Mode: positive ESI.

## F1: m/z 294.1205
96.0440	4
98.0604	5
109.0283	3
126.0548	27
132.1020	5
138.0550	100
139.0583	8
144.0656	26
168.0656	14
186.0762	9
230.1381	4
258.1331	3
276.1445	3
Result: [M+H]+, C11H19NO8, CC(O)=NC1C(O)OC(CO)C(O)C1OC(C)C(=O)O, N-Acetylmuramic Acid [level 2]. Elutes at 2.7 min.
Peaks: 186.0762 C8H12NO4+; 168.0656 C8H10NO3+; 144.0656 C6H10NO3+; 138.0550 C7H8NO2+; 126.0548 C6H8NO2+; 109.0283 C6H5O2+; 98.0604 C5H8NO+; 96.0440 C5H6NO+

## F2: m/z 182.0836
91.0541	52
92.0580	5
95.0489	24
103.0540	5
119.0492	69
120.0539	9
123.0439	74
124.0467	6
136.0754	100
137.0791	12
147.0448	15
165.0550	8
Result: Tyrosine, NC(Cc1ccc(O)cc1)C(=O)O; C9H11NO3, [M+H]+. No standard was run. Class: Carboxylic acids and derivatives. Confidence 0.90. Elutes at 2.9 min.
Peaks: 165.0550 C9H9O3+ (loss of NH3); 147.0448 C9H7O2+ (loss of H2O + NH3); 136.0754 C8H10NO+ tyrosine immonium; 123.0439 C7H7O2+ (loss of C2H5NO); 119.0492 C8H7O+ (loss of CH5NO2); 103.0540 C8H7+ (loss of CH5NO3); 95.0489 C6H7O+ from *c1ccc(O)cc1; 91.0541 C7H7+ benzyl/tropylium
Candidates for C9H11NO3 [M+H]+, with the chance of each: Tyrosine, NC(Cc1ccc(O)cc1)C(=O)O: 0.90; other: 0.10

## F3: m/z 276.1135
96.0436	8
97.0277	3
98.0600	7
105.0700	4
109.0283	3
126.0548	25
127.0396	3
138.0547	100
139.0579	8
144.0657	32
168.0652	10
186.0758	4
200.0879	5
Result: Not annotated. Elutes at 3.0 min.

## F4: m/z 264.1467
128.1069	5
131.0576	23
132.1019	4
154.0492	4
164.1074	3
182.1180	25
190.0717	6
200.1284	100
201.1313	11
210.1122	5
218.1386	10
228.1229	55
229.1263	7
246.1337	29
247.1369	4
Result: Level 3: related to the [M+H]+ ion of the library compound, CC(C)CC(NC(C=O)C(O)C(O)C(O)CO)C(=O)O, with -CH2O (-30.0106 Da). So [M+H]+ of C11H21NO6. The scaffold is a hypothesis. Elutes at 3.2 min.
Peaks: 246.1337 C11H20NO5+ (loss of H2O); 228.1229 C11H18NO4+ (loss of 2 H2O); 218.1386 C10H20NO4+ (loss of CH2O2); 210.1122 C11H16NO3+ (loss of 3 H2O); 200.1284 C10H18NO3+ (loss of CH2O2 + H2O); 190.0717 C7H12NO5+ (loss of C4H10O); 182.1180 C10H16NO2+ (loss of CH6O4); 164.1074 C10H14NO+; 132.1019 C6H14NO2+; 128.1069 C7H14NO+

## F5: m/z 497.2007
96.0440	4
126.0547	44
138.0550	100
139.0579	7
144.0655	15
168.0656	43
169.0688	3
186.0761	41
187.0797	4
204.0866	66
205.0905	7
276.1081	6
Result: [M+H]+ of (NAG)(NAM)-None (C19H32N2O13); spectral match. C(C)(=O)NC1C(O)OC(CO)C(OC2OC(CO)C(O)C(O)C2NC(C)=O)C1OC(C)C(=O)O. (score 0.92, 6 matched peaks). Elutes at 3.4 min.
Peaks: 204.0866 C8H14NO5+ HexNAc oxonium; 186.0761 C8H12NO4+; 168.0656 C8H10NO3+; 144.0655 C6H10NO3+; 138.0550 C7H8NO2+; 126.0547 C6H8NO2+

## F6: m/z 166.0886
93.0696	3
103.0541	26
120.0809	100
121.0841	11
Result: Phenylalanine, NC(Cc1ccccc1)C(=O)O; C9H11NO2, [M+H]+. No standard was run. Confidence 0.94. Elutes at 3.4 min.
Peaks: 120.0809 C8H10N+ phenylalanine immonium; 103.0541 C8H7+ (loss of CH5NO2)
Candidates for C9H11NO2 [M+H]+, with the chance of each: Phenylalanine, NC(Cc1ccccc1)C(=O)O: 0.94; other: 0.06

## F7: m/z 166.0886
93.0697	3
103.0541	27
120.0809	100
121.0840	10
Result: Phenylalanine, NC(Cc1ccccc1)C(=O)O; C9H11NO2, [M+H]+. No standard was run. Confidence 0.94. Elutes at 3.5 min.
Peaks: 120.0809 C8H10N+ phenylalanine immonium; 103.0541 C8H7+ (loss of CH5NO2)
Candidates for C9H11NO2 [M+H]+, with the chance of each: Phenylalanine, NC(Cc1ccccc1)C(=O)O: 0.94; other: 0.06

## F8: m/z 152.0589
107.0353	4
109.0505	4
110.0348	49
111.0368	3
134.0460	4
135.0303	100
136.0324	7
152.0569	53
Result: The ion is C5H6N5O+. Confidence 1.00. Elutes at 3.5 min.
Peaks: 152.0569 precursor; 135.0303 C5H3N4O+ (loss of NH3); 134.0460 C5H4N5+ (loss of H2O); 110.0348 C4H4N3O+ (loss of CH2N2); 109.0505 C4H5N4+ (loss of HNCO)

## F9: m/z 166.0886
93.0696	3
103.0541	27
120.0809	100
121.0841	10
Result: Phenylalanine, NC(Cc1ccccc1)C(=O)O; C9H11NO2, [M+H]+. No standard was run. Class: Carboxylic acids and derivatives. Confidence 0.94. Elutes at 3.9 min.
Peaks: 120.0809 C8H10N+ phenylalanine immonium; 103.0541 C8H7+ (loss of CH5NO2)
Candidates for C9H11NO2 [M+H]+, with the chance of each: Phenylalanine, NC(Cc1ccccc1)C(=O)O: 0.94; other: 0.06

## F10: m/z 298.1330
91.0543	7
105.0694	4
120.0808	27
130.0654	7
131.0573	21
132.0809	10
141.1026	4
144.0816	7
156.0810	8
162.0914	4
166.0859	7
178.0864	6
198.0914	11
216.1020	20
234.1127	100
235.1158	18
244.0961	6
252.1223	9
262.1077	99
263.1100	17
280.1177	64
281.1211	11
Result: C14H20NO6+; most likely C14H19NO6 as [M+H]+. No structure assigned. Confidence 0.97. Elutes at 4.4 min.
Peaks: 280.1177 C14H18NO5+ (loss of H2O); 262.1077 C14H16NO4+ (loss of 2 H2O); 252.1223 C13H18NO4+ (loss of CH2O2); 244.0961 C14H14NO3+ (loss of 3 H2O); 234.1127 C13H16NO3+ (loss of CH2O2 + H2O); 216.1020 C13H14NO2+ (loss of CH6O4); 198.0914 C13H12NO+; 178.0864 C10H12NO2+; 166.0859 C9H12NO2+; 162.0914 C10H12NO+; 156.0810 C11H10N+; 144.0816 C10H10N+; 132.0809 C9H10N+; 130.0654 C9H8N+; 120.0808 C8H10N+; 105.0694 C8H9+; 91.0543 C7H7+
Candidates for C14H19NO6 [M+H]+, with the chance of each: O=C(O)C(Cc1ccccc1)NCC1(O)OCC(O)C1O: 0.24; O=C(O)C(Cc1ccccc1)NCC(=O)C(O)C(O)CO: 0.19; other: 0.57

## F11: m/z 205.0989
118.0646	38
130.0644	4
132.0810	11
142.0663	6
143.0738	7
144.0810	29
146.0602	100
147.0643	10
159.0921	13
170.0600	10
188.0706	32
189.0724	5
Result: Putatively Tryptophan (C11H12N2O2, [M+H]+): NC(Cc1c[nH]c2ccccc12)C(=O)O. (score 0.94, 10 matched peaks). Elutes at 4.5 min.
Peaks: 188.0706 C11H10NO2+ (loss of NH3); 170.0600 C11H8NO+ (loss of H2O + NH3); 159.0921 C10H11N2+ tryptophan immonium; 146.0602 C9H8NO+ (loss of C2H5NO); 144.0810 C10H10N+ (loss of CH3NO2); 132.0810 C9H10N+ from *Cc1c[nH]c2ccccc12; 130.0644 C9H8N+ indolylmethyl (quinolinium); 118.0646 C8H8N+ from *c1c[nH]c2ccccc12

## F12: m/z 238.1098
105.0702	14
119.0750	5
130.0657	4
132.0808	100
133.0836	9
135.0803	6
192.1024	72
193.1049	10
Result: C12H16NO4+; most likely C12H15NO4 as [M+H]+. No structure assigned. Confidence 0.95. Elutes at 5.9 min.
Peaks: 192.1024 C11H14NO2+ (loss of CH2O2); 135.0803 C9H11O+; 132.0808 C9H10N+; 130.0657 C9H8N+; 105.0702 C8H9+
Candidates for C12H15NO4 [M+H]+, with the chance of each: 2-(2-carboxyethylamino)-3-phenylpropanoic acid, O=C(O)CCNC(Cc1ccccc1)C(=O)O (in silico): 0.22; other: 0.78

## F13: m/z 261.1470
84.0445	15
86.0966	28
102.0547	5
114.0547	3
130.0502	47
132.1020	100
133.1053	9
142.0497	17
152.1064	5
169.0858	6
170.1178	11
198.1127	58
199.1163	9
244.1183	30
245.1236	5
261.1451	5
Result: gamma-Glutamylleucine, C11H20N2O5, [M+H]+, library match (level 2). SMILES CC(C)CC(NC(=O)CCC(N)C(=O)O)C(=O)O No standard was run, so an isomer is possible. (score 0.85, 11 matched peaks). Elutes at 6.6 min.
Peaks: 261.1451 precursor; 244.1183 C11H18NO5+ (loss of NH3); 198.1127 C10H16NO3+ (loss of CH5NO2); 170.1178 C9H16NO2+ (loss of C2H5NO3); 169.0858 C9H13O3+ (loss of C2H8N2O2); 152.1064 C9H14NO+; 142.0497 C6H8NO3+; 132.1020 C6H14NO2+; 130.0502 C5H8NO3+; 102.0547 C4H8NO2+; 86.0966 C5H12N+; 84.0445 C4H6NO+

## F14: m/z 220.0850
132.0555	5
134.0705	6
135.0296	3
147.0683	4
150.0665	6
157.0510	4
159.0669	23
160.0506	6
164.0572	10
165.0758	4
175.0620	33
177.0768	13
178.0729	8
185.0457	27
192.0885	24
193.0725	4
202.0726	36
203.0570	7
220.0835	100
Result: C9H9N5O2, [M+H]+, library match (level 2). SMILES CCC(=O)c1cnc2[nH]c(N)nc(=O)c2n1. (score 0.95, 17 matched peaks). Elutes at 9.1 min.
Peaks: 220.0835 precursor; 203.0570 C9H7N4O2+ (loss of NH3); 202.0726 C9H8N5O+ (loss of H2O); 193.0725 C8H9N4O2+ (loss of HCN); 192.0885 C8H10N5O+ (loss of CO); 185.0457 C9H5N4O+ (loss of H2O + NH3); 178.0729 C7H8N5O+ (loss of C2H2O); 177.0768 C8H9N4O+ (loss of HNCO); 175.0620 C8H7N4O+ (loss of CH3NO); 164.0572 C6H6N5O+ from *c1cnc2[nH]c(N)nc(=O)c2n1; 160.0506 C8H6N3O+ (loss of CH4N2O); 159.0669 C8H7N4+ (loss of CH3NO2); 157.0510 C8H5N4+ (loss of CH5NO2); 150.0665 C7H8N3O+ (loss of C2H2N2O); 134.0705 C7H8N3+ (loss of C2H2N2O2); 132.0555 C7H6N3+ (loss of C2H4N2O2)

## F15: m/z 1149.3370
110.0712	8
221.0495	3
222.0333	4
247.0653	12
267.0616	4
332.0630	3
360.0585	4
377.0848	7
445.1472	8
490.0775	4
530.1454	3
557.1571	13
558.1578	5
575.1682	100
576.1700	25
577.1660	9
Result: No annotation. Elutes at 12.8 min.

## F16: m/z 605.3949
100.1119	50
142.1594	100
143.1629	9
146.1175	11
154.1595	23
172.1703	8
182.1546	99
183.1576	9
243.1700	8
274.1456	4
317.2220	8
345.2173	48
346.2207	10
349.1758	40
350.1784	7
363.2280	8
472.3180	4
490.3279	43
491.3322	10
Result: C32H53N4O7+; most likely C32H52N4O7 as [M+H]+. No structure assigned. Class: Peptidomimetics. Confidence 1.00. Elutes at 14.5 min.
Peaks: 490.3279 C27H44N3O5+; 363.2280 C20H31N2O4+; 349.1758 C18H25N2O5+; 345.2173 C20H29N2O3+; 317.2220 C19H29N2O2+; 243.1700 C12H23N2O3+; 182.1546 C11H20NO+; 172.1703 C10H22NO+; 154.1595 C10H20N+; 146.1175 C7H16NO2+; 142.1594 C9H20N+; 100.1119 C6H14N+
Candidates for C32H52N4O7 [M+H]+, with the chance of each: Microginin KR604, CCCCCCCC(NC)C(O)C(=O)NC(Cc1ccc(O)cc1)C(=O)N(C)C(CC(C)C)C(=O)N1CCCC1C(=O)O: 0.48; other: 0.52

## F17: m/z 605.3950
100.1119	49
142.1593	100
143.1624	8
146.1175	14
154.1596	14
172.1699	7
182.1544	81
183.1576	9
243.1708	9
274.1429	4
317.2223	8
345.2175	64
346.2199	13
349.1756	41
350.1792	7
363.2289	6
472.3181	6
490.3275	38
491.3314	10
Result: C32H53N4O7+; most likely C32H52N4O7 as [M+H]+. No structure assigned. Confidence 1.00. Elutes at 14.6 min.
Peaks: 490.3275 C27H44N3O5+; 472.3181 C27H42N3O4+; 363.2289 C20H31N2O4+; 349.1756 C18H25N2O5+; 345.2175 C20H29N2O3+; 317.2223 C19H29N2O2+; 274.1429 C16H20NO3+; 243.1708 C12H23N2O3+; 182.1544 C11H20NO+; 172.1699 C10H22NO+; 154.1596 C10H20N+; 146.1175 C7H16NO2+; 142.1593 C9H20N+; 100.1119 C6H14N+
Candidates for C32H52N4O7 [M+H]+, with the chance of each: Microginin KR604, CCCCCCCC(NC)C(O)C(=O)NC(Cc1ccc(O)cc1)C(=O)N(C)C(CC(C)C)C(=O)N1CCCC1C(=O)O: 0.48; other: 0.52

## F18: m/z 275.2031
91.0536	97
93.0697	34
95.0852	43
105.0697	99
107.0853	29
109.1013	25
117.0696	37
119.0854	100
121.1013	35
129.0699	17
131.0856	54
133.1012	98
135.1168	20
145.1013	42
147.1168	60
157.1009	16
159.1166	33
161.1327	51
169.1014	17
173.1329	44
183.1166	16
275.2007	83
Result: The ion is C18H27O2+. Class: Fatty Acyls. Confidence 1.00. Elutes at 22.1 min.
Peaks: 275.2007 precursor; 173.1329 C13H17+; 161.1327 C12H17+; 159.1166 C12H15+; 157.1009 C12H13+; 147.1168 C11H15+; 145.1013 C11H13+; 135.1168 C10H15+; 133.1012 C10H13+; 131.0856 C10H11+; 129.0699 C10H9+; 121.1013 C9H13+; 119.0854 C9H11+; 117.0696 C9H9+; 109.1013 C8H13+; 107.0853 C8H11+; 105.0697 C8H9+; 95.0852 C7H11+; 93.0697 C7H9+; 91.0536 C7H7+

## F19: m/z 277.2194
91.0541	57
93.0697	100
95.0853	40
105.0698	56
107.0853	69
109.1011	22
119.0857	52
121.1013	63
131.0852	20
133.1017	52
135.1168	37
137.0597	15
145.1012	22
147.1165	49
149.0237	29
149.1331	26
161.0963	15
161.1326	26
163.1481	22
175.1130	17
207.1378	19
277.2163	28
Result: The ion is C18H29O2+. Confidence 1.00. Elutes at 22.9 min.
Peaks: 277.2163 precursor; 207.1378 C13H19O2+ (loss of C5H10); 163.1481 C12H19+; 161.1326 C12H17+; 161.0963 C11H13O+; 149.1331 C11H17+; 147.1165 C11H15+; 145.1012 C11H13+; 137.0597 C8H9O2+; 135.1168 C10H15+; 133.1017 C10H13+; 131.0852 C10H11+; 121.1013 C9H13+; 119.0857 C9H11+; 109.1011 C8H13+; 107.0853 C8H11+; 105.0698 C8H9+; 95.0853 C7H11+; 93.0697 C7H9+; 91.0541 C7H7+

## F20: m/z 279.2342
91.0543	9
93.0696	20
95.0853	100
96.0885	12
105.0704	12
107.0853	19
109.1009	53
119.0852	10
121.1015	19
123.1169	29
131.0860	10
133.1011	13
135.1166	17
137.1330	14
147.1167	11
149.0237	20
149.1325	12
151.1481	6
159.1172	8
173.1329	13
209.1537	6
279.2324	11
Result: C18H30O2, [M+H]+: FA 18:3 or an isomer (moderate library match). Elutes at 23.2 min.
Peaks: 279.2324 precursor; 209.1537 C13H21O2+ (loss of C5H10); 151.1481 C11H19+; 149.1325 C11H17+; 147.1167 C11H15+; 137.1330 C10H17+; 135.1166 C10H15+; 133.1011 C10H13+; 131.0860 C10H11+; 123.1169 C9H15+; 121.1015 C9H13+; 119.0852 C9H11+; 109.1009 C8H13+; 107.0853 C8H11+; 105.0704 C8H9+; 95.0853 C7H11+; 93.0696 C7H9+

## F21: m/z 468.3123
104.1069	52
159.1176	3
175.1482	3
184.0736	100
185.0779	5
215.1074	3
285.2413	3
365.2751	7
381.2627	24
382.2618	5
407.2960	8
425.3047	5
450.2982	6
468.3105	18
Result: Level 3: LPC 14:0 | C22H46NO7P | [M+H]+. Elutes at 23.6 min.
Peaks: 468.3105 precursor; 450.2982 C22H45NO6P+ (loss of H2O); 425.3047 C21H46O6P+ (loss of HNCO); 184.0736 C5H15NO4P+; 104.1069 C5H14NO+

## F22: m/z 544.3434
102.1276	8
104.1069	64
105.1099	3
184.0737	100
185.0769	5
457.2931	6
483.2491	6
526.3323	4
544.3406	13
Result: Level 3: LPC 20:4 | C28H50NO7P | [M+H]+. Elutes at 24.4 min.
Peaks: 544.3406 precursor; 184.0737 C5H15NO4P+; 104.1069 C5H14NO+; 102.1276 C6H16N+

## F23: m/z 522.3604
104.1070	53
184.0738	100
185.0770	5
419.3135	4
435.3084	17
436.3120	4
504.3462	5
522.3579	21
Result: Fragments are those of a lysophosphatidylcholine. Mass fits LPC 18:1, C26H52NO7P, as [M+H]+. Elutes at 25.0 min.
Peaks: 522.3579 precursor; 504.3462 C26H51NO6P+ (loss of H2O); 184.0738 C5H15NO4P+; 104.1070 C5H14NO+

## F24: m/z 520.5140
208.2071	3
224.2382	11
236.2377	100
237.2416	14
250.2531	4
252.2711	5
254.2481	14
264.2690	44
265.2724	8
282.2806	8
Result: Cer 34:1;O2, C34H67NO3, [M+H-H2O]+; ceramide by its class-specific fragments. Elutes at 28.4 min.
Peaks: 282.2806 C18H36NO+; 264.2690 C18H34N+; 254.2481 C16H32NO+; 250.2531 C17H32N+; 236.2377 C16H30N+; 224.2382 C15H30N+

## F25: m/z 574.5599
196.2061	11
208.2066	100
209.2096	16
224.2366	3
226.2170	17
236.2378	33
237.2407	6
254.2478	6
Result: The ion is C38H72NO2+. Class: Sphingolipids. Confidence 1.00. Elutes at 29.5 min.
Peaks: 254.2478 C16H32NO+; 236.2378 C16H30N+; 226.2170 C14H28NO+; 208.2066 C14H26N+; 196.2061 C13H26N+

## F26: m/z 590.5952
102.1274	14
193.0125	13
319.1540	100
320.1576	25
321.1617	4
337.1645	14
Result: No confident match or formula. Elutes at 30.9 min.

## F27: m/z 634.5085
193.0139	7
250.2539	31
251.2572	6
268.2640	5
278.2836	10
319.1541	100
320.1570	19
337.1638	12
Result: The ion is C38H68NO6+. Class: Benzene and substituted derivatives. Confidence 0.93. Elutes at 30.9 min.
Peaks: 337.1638 C18H25O6+; 319.1541 C18H23O5+; 278.2836 C19H36N+; 268.2640 C17H34NO+; 250.2539 C17H32N+; 193.0139 C9H5O5+

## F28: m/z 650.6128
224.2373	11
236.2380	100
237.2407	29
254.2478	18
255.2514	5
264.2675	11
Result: Lipid Cer 41:2;O3 (C41H79NO4, [M+H]+); chains and positions are not fixed. Confidence 0.92. Elutes at 32.0 min.
Peaks: 264.2675 C18H34N+; 254.2478 C16H32NO+; 236.2380 C16H30N+; 224.2373 C15H30N+

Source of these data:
Source given for the study: freshwater phytoplankton environmental sample
Mass spectrometer: impact
Preparation in this study: Freeze-dried plankton biomass (~20 mg) ground and extracted 3x with 75% MeOH, evaporated, dissolved in DMSO (4 mg/mL). UHPLC C18 Kinetex column, water/acetonitrile with 0.1% formic acid, Bruker Impact HD ESI-QTOF MS/MS.
Method: C18 reversed-phase, ESI positive, Bruker Impact HD QTOF
Extract: 75% methanol in water
Material: plankton net biomass from pond surface water
Setting: eutrophic fishpond
Data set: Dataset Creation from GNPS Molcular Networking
Keywords: cyanobacteria, cyanopeptides, eutrophication, harmful bloom
